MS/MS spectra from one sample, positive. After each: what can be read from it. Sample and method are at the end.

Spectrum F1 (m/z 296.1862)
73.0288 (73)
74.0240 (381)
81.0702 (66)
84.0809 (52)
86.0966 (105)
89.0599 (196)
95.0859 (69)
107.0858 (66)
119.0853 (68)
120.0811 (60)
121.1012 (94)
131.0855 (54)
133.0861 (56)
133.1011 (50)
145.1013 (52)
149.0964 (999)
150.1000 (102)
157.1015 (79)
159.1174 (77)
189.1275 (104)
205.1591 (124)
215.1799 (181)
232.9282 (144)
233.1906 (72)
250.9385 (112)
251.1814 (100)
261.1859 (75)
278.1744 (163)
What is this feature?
Best ion formula, uncertain: C16H26NO4+. (p = 0.66). RT 2.5 min.
Assigned peaks: 73.0288 C3H5O2+ | 74.0240 C2H4NO2+ | 81.0702 C6H9+ | 84.0809 C5H10N+ | 86.0966 C5H12N+ | 95.0859 C7H11+ | 107.0858 C8H11+ | 119.0853 C9H11+ | 120.0811 C8H10N+ | 121.1012 C9H13+ | 131.0855 C10H11+ | 133.1011 C10H13+ | 145.1013 C11H13+ | 149.0964 C10H13O+ | 157.1015 C12H13+ | 159.1174 C12H15+ | 189.1275 C13H17O+ | 205.1591 C14H21O+ (loss of C2H5NO3) | 278.1744 C16H24NO3+ (loss of H2O)

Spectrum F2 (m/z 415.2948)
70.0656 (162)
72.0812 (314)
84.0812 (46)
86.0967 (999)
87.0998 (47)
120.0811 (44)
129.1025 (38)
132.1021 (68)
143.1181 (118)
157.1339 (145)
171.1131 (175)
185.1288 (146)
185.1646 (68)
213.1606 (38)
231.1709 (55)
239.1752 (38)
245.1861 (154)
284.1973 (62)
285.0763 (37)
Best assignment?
Ion C20H39N4O5+, likely [M+H]+ of C20H38N4O5; structure open. (p = 0.95). RT 2.5 min.
Assigned peaks: 70.0656 C4H8N+ | 72.0812 C4H10N+ | 84.0812 C5H10N+ | 86.0967 C5H12N+ | 120.0811 C8H10N+ | 132.1021 C6H14NO2+ | 143.1181 C7H15N2O+ | 157.1339 C8H17N2O+ | 171.1131 C8H15N2O2+ | 185.1288 C9H17N2O2+ | 185.1646 C10H21N2O+ | 231.1709 C11H23N2O3+ | 245.1861 C12H25N2O3+ | 284.1973 C14H26N3O3+

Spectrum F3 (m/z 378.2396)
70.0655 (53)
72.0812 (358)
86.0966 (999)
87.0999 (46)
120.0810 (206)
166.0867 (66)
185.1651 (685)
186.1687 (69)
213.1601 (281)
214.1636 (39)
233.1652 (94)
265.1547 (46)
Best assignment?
Ion C20H32N3O4+, likely [M+H]+ of C20H31N3O4; structure open. Class: Polypeptides. (p = 0.98). RT 2.6 min.
Chance of each structure for C20H31N3O4 [M+H]+: Ile-Val-Phe, CCC(C)C(N)C(=O)NC(C(=O)NC(Cc1ccccc1)C(=O)O)C(C)C 44% | Leu-Val-Phe, CC(C)CC(N)C(=O)NC(C(=O)NC(Cc1ccccc1)C(=O)O)C(C)C 4% | Val-Ile-Phe, CCC(C)C(NC(=O)C(N)C(C)C)C(=O)NC(Cc1ccccc1)C(=O)O 3% | none of these 49%
Assigned peaks: 70.0655 C4H8N+ | 72.0812 C4H10N+ | 86.0966 C5H12N+ | 120.0810 C8H10N+ | 166.0867 C9H12NO2+ | 185.1651 C10H21N2O+ | 213.1601 C11H21N2O2+ | 233.1652 C14H21N2O+ | 265.1547 C14H21N2O3+

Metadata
Organism: Rattus norvegicus
Instrument: Q Exactive
Material: feces
Title: ONR RatStudy
Repository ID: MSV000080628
